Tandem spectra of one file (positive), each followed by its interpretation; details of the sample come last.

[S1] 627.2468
MZ=70.0654 | rel=5
MZ=84.0442 | rel=3
MZ=120.0808 | rel=7
MZ=130.0647 | rel=4
MZ=166.0867 | rel=9
MZ=176.0704 | rel=7
MZ=231.1124 | rel=6
MZ=259.1000 | rel=6
MZ=276.1242 | rel=3
MZ=277.1171 | rel=8
MZ=393.2089 | rel=21 | annotation=C16H34NaO9+
MZ=451.2144 | rel=100 | annotation=C18H36NaO11+ loss of C6H8O6
MZ=452.2184 | rel=10
MZ=627.2453 | rel=8 | annotation=precursor
Result: Ion C24H44NaO17+, likely [M+Na]+ of C24H44O17; structure open. Class: Organooxygen compounds. This ion alone may not settle the call. Eluted at 2.6 min.

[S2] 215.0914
MZ=55.0183 | rel=4
MZ=67.0547 | rel=5 | annotation=C5H7+ loss of C5H8O5
MZ=69.0702 | rel=3
MZ=72.0810 | rel=16
MZ=79.0543 | rel=5 | annotation=C6H7+ loss of C4H8O5
MZ=81.0700 | rel=10 | annotation=C6H9+ loss of C4H6O5
MZ=85.0284 | rel=27 | annotation=C4H5O2+ loss of C6H10O3
MZ=86.0964 | rel=26
MZ=91.0542 | rel=26 | annotation=C7H7+ loss of C3H8O5
MZ=93.0698 | rel=4 | annotation=C7H9+ loss of C3H6O5
MZ=95.0492 | rel=10 | annotation=C6H7O+ loss of C4H8O4
MZ=95.0854 | rel=9 | annotation=C7H11+ loss of C3H4O5
MZ=97.0648 | rel=12 | annotation=C6H9O+ loss of C4H6O4
MZ=101.0233 | rel=4 | annotation=C4H5O3+ loss of C6H10O2
MZ=102.0549 | rel=3
MZ=105.0698 | rel=47 | annotation=C8H9+ loss of C2H6O5
MZ=107.0854 | rel=7 | annotation=C8H11+ loss of C2H4O5
MZ=109.0647 | rel=21 | annotation=C7H9O+ loss of C3H6O4
MZ=119.0491 | rel=5 | annotation=C8H7O+ loss of C2H8O4
MZ=123.0802 | rel=10 | annotation=C8H11O+ loss of C2H4O4
MZ=130.0651 | rel=16
MZ=133.0647 | rel=53 | annotation=C9H9O+ loss of CH6O4
MZ=133.1011 | rel=4
MZ=135.0803 | rel=16 | annotation=C9H11O+ loss of CH4O4
MZ=137.0597 | rel=93 | annotation=C8H9O2+ loss of C2H6O3
MZ=151.0753 | rel=100 | annotation=C9H11O2+ loss of CH2O2 + H2O
MZ=151.1113 | rel=5
MZ=152.0789 | rel=4
MZ=156.0476 | rel=4
MZ=161.0598 | rel=18 | annotation=C10H9O2+ loss of 3 H2O
MZ=168.1017 | rel=5
MZ=170.1174 | rel=18
MZ=176.0707 | rel=3
MZ=179.0701 | rel=21 | annotation=C10H11O3+ loss of 2 H2O
MZ=196.1329 | rel=6
MZ=197.0806 | rel=13 | annotation=C10H13O4+ loss of H2O
Result: Formula C10H14O5 ([M+H]+), rings plus double bonds: 4. No structure assigned. Eluted at 2.5 min.

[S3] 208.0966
MZ=55.0547 | rel=5 | annotation=C4H7+ loss of C7H7NO3
MZ=80.0496 | rel=3
MZ=90.0549 | rel=96 | annotation=C3H8NO2+ loss of C8H6O
MZ=91.0542 | rel=100 | annotation=C7H7+ loss of C4H7NO3
MZ=92.0575 | rel=4
MZ=101.0597 | rel=8 | annotation=C5H9O2+ loss of C6H5NO
MZ=108.0443 | rel=12 | annotation=C6H6NO+ loss of C5H8O2
MZ=120.0808 | rel=11 | annotation=C8H10N+ loss of C3H4O3
MZ=122.0600 | rel=4
MZ=162.0910 | rel=6 | annotation=C10H12NO+ loss of CH2O2
MZ=180.1015 | rel=6 | annotation=C10H14NO2+ loss of CO
MZ=190.0866 | rel=3
MZ=190.1073 | rel=3
MZ=208.0953 | rel=4 | annotation=precursor
Result: Ion C11H14NO3+, likely [M+H]+ of C11H13NO3; structure open. Eluted at 2.5 min.
Chance of each structure for C11H13NO3 [M+H]+: 0.10 phenylacetylalanine, CC(NC(=O)Cc1ccccc1)C(=O)O; 0.03 Phenylacetylglycine methyl ester, COC(=O)CNC(=O)Cc1ccccc1; 0.87 none of these

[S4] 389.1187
MZ=85.0285 | rel=5 | annotation=C4H5O2+
MZ=137.0599 | rel=3
MZ=150.0549 | rel=10 | annotation=C8H8NO2+
MZ=177.0545 | rel=32 | annotation=C10H9O3+
MZ=178.0495 | rel=100 | annotation=C9H8NO3+
MZ=179.0528 | rel=4
MZ=195.0652 | rel=9 | annotation=C10H11O4+ loss of C5H10N2O6
MZ=196.0600 | rel=20 | annotation=C9H10NO4+ loss of C6H11NO6
MZ=197.0803 | rel=4
MZ=197.1172 | rel=3
Result: Ion C15H21N2O10+, likely [M+NH4]+ of C15H17NO10; structure open. Class: Organooxygen compounds. Eluted at 2.4 min.
Chance of each structure for C15H17NO10 [M+NH4]+: 0.50 COc1ccc2c(c1)OC(OC1OC(C(=O)O)C(O)C(O)C1O)C(=O)N2; 0.03 Cc1ccc2c(c1)OC(OC1OC(C(=O)O)C(O)C(O)C1O)C(=O)N2O (in silico); 0.47 none of these

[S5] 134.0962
MZ=55.0183 | rel=3
MZ=56.0499 | rel=5 | annotation=C3H6N+ loss of C6H6
MZ=57.0339 | rel=2
MZ=69.0337 | rel=10
MZ=71.0129 | rel=2
MZ=73.0284 | rel=3
MZ=79.0543 | rel=15 | annotation=C6H7+ loss of C3H5N
MZ=87.0998 | rel=2
MZ=88.0757 | rel=2
MZ=91.0541 | rel=13 | annotation=C7H7+ loss of C2H5N
MZ=93.0698 | rel=13 | annotation=C7H9+ loss of C2H3N
MZ=95.0491 | rel=4
MZ=97.0283 | rel=10
MZ=105.0334 | rel=4
MZ=105.0698 | rel=16 | annotation=C8H9+ loss of CH3N
MZ=106.0651 | rel=5 | annotation=C7H8N+ loss of C2H4
MZ=106.0731 | rel=2
MZ=107.0490 | rel=5
MZ=107.0854 | rel=21 | annotation=C8H11+ loss of HCN
MZ=115.0540 | rel=9
MZ=117.0697 | rel=54 | annotation=C9H9+ loss of NH3
MZ=118.0726 | rel=3
MZ=125.0594 | rel=2
MZ=134.0962 | rel=100 | annotation=precursor
Result: The ion is C9H12N+. Eluted at 2.4 min.

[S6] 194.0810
MZ=91.0541 | rel=5 | annotation=C7H7+ loss of C3H5NO3
MZ=93.0697 | rel=4 | annotation=C7H9+ loss of C3H3NO3
MZ=105.0335 | rel=4
MZ=105.0699 | rel=5 | annotation=C8H9+ loss of C2H3NO3
MZ=109.0647 | rel=4 | annotation=C7H9O+ loss of C3H3NO2
MZ=119.0491 | rel=100 | annotation=C8H7O+ loss of C2H5NO2
MZ=120.0522 | rel=4
MZ=133.0648 | rel=5 | annotation=C9H9O+ loss of CH3NO2
MZ=133.1010 | rel=12
MZ=135.0439 | rel=8 | annotation=C8H7O2+ loss of C2H5NO
MZ=135.0803 | rel=6 | annotation=C9H11O+ loss of CHNO2
MZ=135.1166 | rel=4
MZ=149.1071 | rel=5
MZ=175.1116 | rel=3
MZ=177.1029 | rel=5
Result: The ion is C10H12NO3+. Eluted at 2.7 min.

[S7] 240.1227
MZ=55.0547 | rel=10 | annotation=C4H7+ loss of C8H11NO4
MZ=69.0702 | rel=3 | annotation=C5H9+ loss of C7H9NO4
MZ=79.0543 | rel=4
MZ=83.0856 | rel=26 | annotation=C6H11+ loss of C6H7NO4
MZ=84.0444 | rel=30 | annotation=C4H6NO+ loss of C8H12O3
MZ=102.0548 | rel=4 | annotation=C4H8NO2+ loss of C8H10O2
MZ=105.0332 | rel=4
MZ=111.0803 | rel=28 | annotation=C7H11O+ loss of C5H7NO3
MZ=114.0661 | rel=9
MZ=119.0854 | rel=5
MZ=121.0646 | rel=3
MZ=128.1069 | rel=11 | annotation=C7H14NO+ loss of C5H4O3
MZ=130.0498 | rel=100 | annotation=C5H8NO3+ loss of C7H10O
MZ=133.0647 | rel=3
MZ=166.1224 | rel=6 | annotation=C10H16NO+ loss of C2H2O3
MZ=179.0700 | rel=11
MZ=194.1177 | rel=3 | annotation=C11H16NO2+ loss of CH2O2
MZ=240.1231 | rel=17 | annotation=precursor
Result: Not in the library, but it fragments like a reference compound (CCCCC=CC(=O)NC(CCC(N)=O)C(=O)O) offset by -17.0265 = -H3N. (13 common, 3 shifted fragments) That gives C12H18NO4+. The formula is firmer than the structure. Eluted at 2.6 min.

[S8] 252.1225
MZ=87.0440 | rel=4
MZ=120.0807 | rel=100 | annotation=C8H10N+ loss of C5H8O4
MZ=121.0840 | rel=4
MZ=145.0282 | rel=4
MZ=146.0598 | rel=4
MZ=166.0861 | rel=37 | annotation=C9H12NO2+ loss of C4H6O2
MZ=177.0545 | rel=12 | annotation=C10H9O3+ loss of C3H9NO
MZ=206.1174 | rel=14 | annotation=C12H16NO2+ loss of CH2O2
MZ=252.1228 | rel=3 | annotation=precursor
Result: Ion C13H18NO4+, likely [M+H]+ of C13H17NO4; structure open. Class: Carboxylic acids and derivatives. Eluted at 2.6 min.

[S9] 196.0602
MZ=85.0283 | rel=3
MZ=93.0698 | rel=4
MZ=121.0282 | rel=100 | annotation=C7H5O2+ loss of C2H5NO2
MZ=122.0315 | rel=4
MZ=123.0915 | rel=10
MZ=135.1167 | rel=6
MZ=136.0755 | rel=3
MZ=137.0594 | rel=5 | annotation=C8H9O2+ loss of CHNO2
MZ=145.0283 | rel=6
MZ=149.1072 | rel=41
MZ=150.0072 | rel=15
MZ=150.1110 | rel=7
MZ=151.0753 | rel=4
MZ=168.0177 | rel=7
MZ=177.0544 | rel=10
MZ=177.1021 | rel=22
MZ=178.1051 | rel=3
Result: The ion is C9H10NO4+. Eluted at 2.4 min.

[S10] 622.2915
MZ=59.0496 | rel=3
MZ=87.0441 | rel=26 | annotation=C4H7O2+
MZ=89.0597 | rel=72 | annotation=C4H9O2+
MZ=103.0389 | rel=100 | annotation=C4H7O3+
MZ=103.0753 | rel=4
MZ=107.0701 | rel=4
MZ=131.0702 | rel=10 | annotation=C6H11O3+
MZ=133.0858 | rel=54 | annotation=C6H13O3+
MZ=147.0650 | rel=12 | annotation=C6H11O4+
MZ=175.0962 | rel=6 | annotation=C8H15O4+
MZ=177.1120 | rel=15 | annotation=C8H17O4+
MZ=191.0916 | rel=5 | annotation=C8H15O5+
MZ=207.1225 | rel=4
MZ=235.1172 | rel=6 | annotation=C10H19O6+
MZ=429.2325 | rel=17 | annotation=C18H37O11+ loss of C6H11NO6
Result: Ion C24H48NO17+, likely [M+NH4]+ of C24H44O17; structure open. Class: Organooxygen compounds. Eluted at 2.5 min.
Chance of each structure for C24H44O17 [M+NH4]+: 0.14 O=C(COCCOCCOCCOCCOCCOCCOCCOCCO)OC1OC(C(=O)O)C(O)C(O)C1O (in silico); 0.86 none of these

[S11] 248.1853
MZ=60.0448 | rel=81 | annotation=C2H6NO+ loss of C10H20O3
MZ=61.0400 | rel=7
MZ=67.0545 | rel=12 | annotation=C5H7+ loss of C7H19NO4
MZ=70.0653 | rel=14 | annotation=C4H8N+ loss of C8H18O4
MZ=71.0494 | rel=5 | annotation=C4H7O+ loss of C8H19NO3
MZ=79.0544 | rel=6 | annotation=C6H7+ loss of C6H19NO4
MZ=81.0699 | rel=20 | annotation=C6H9+ loss of C6H17NO4
MZ=84.0444 | rel=7 | annotation=C4H6NO+ loss of C8H20O3
MZ=91.0542 | rel=10 | annotation=C7H7+ loss of C5H19NO4
MZ=93.0698 | rel=14 | annotation=C7H9+ loss of C5H17NO4
MZ=95.0854 | rel=16 | annotation=C7H11+ loss of C5H15NO4
MZ=107.0854 | rel=10 | annotation=C8H11+ loss of C4H15NO4
MZ=109.1010 | rel=7 | annotation=C8H13+ loss of C4H13NO4
MZ=114.0661 | rel=10
MZ=119.0854 | rel=7 | annotation=C9H11+ loss of C3H15NO4
MZ=121.1011 | rel=6 | annotation=C9H13+ loss of C3H13NO4
MZ=123.0802 | rel=6 | annotation=C8H11O+ loss of C4H15NO3
MZ=133.0495 | rel=8 | annotation=C5H9O4+ loss of C7H17N
MZ=133.1011 | rel=8 | annotation=C10H13+ loss of C2H13NO4
MZ=135.1167 | rel=10 | annotation=C10H15+ loss of C2H11NO4
MZ=137.0960 | rel=8 | annotation=C9H13O+ loss of C3H13NO3
MZ=139.0025 | rel=15
MZ=149.1323 | rel=12 | annotation=C11H17+ loss of CH9NO4
MZ=157.0132 | rel=14
MZ=157.0496 | rel=29
MZ=159.1167 | rel=7 | annotation=C12H15+ loss of H11NO4
MZ=177.1271 | rel=6 | annotation=C12H17O+ loss of H9NO3
MZ=182.1541 | rel=17 | annotation=C11H20NO+ loss of CH6O3
MZ=185.0450 | rel=11
MZ=190.0863 | rel=7
MZ=194.1538 | rel=54 | annotation=C12H20NO+ loss of 3 H2O
MZ=195.1378 | rel=8 | annotation=C12H19O2+ loss of 2 H2O + NH3
MZ=200.1644 | rel=8 | annotation=C11H22NO2+ loss of CH4O2
MZ=212.1643 | rel=45 | annotation=C12H22NO2+ loss of 2 H2O
MZ=230.1749 | rel=67 | annotation=C12H24NO3+ loss of H2O
MZ=248.1854 | rel=100 | annotation=precursor
Result: Ion C12H26NO4+, likely [M+H]+ of C12H25NO4; structure open. Eluted at 2.6 min.

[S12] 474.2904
MZ=87.0441 | rel=24 | annotation=C4H7O2+
MZ=89.0597 | rel=68 | annotation=C4H9O2+
MZ=103.0389 | rel=100 | annotation=C4H7O3+
MZ=103.0751 | rel=3
MZ=107.0702 | rel=4
MZ=114.0661 | rel=4
MZ=131.0702 | rel=9 | annotation=C6H11O3+
MZ=133.0858 | rel=58 | annotation=C6H13O3+
MZ=147.0651 | rel=12 | annotation=C6H11O4+
MZ=148.0039 | rel=3
MZ=149.0233 | rel=7 | annotation=C8H5O3+
MZ=165.0908 | rel=6 | annotation=C10H13O2+
MZ=175.0964 | rel=7 | annotation=C8H15O4+
MZ=177.1122 | rel=14 | annotation=C8H17O4+
MZ=191.0913 | rel=6 | annotation=C8H15O5+
MZ=207.1219 | rel=6 | annotation=C9H19O5+
MZ=235.1169 | rel=6 | annotation=C10H19O6+
MZ=429.2332 | rel=15 | annotation=C18H37O11+ loss of C2H7N
MZ=447.3469 | rel=3
MZ=474.2904 | rel=7 | annotation=precursor
Result: Ion C20H44NO11+, likely [M+NH4]+ of C20H40O11; structure open. Eluted at 2.7 min.
Chance of each structure for C20H40O11 [M+NH4]+: 0.19 CCOC(=O)COCCOCCOCCOCCOCCOCCOCCOCCO (in silico); 0.81 none of these

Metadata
Sample origin: Homo sapiens
Acquired on: Q Exactive
Study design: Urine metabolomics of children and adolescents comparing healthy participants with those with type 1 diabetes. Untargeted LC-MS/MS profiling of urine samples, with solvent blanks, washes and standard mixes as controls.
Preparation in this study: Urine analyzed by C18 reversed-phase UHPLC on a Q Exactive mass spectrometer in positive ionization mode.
Sample metadata: method: C18 RP-UHPLC positive mode, Q Exactive; material: urine; clinical group: type 1 diabetes
Project: SEED Grants - - Urine
